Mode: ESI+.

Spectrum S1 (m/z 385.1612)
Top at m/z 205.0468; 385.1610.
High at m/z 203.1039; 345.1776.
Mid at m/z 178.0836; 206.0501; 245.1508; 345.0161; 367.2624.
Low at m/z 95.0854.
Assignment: Assigned ions: 245.1508 C14H22NaO2+, 205.0468 C9H10NaO4+, 203.1039 C11H16NaO2+. Likely formula C20H26O6 ([M+Na]+, ion C20H26NaO6+). Estimated probability 0.94. tR 298 s.

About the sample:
Sample origin: Alternaria
Acquired on: Q Exactive
Study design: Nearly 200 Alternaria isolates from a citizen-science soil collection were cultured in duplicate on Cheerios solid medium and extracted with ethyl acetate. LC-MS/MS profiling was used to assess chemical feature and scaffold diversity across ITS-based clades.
Extract: ethyl acetate
Time: 3 weeks
Material: fungal culture extract
Method: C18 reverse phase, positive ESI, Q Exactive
Project: Chemical and Genetic Fungal Diversity
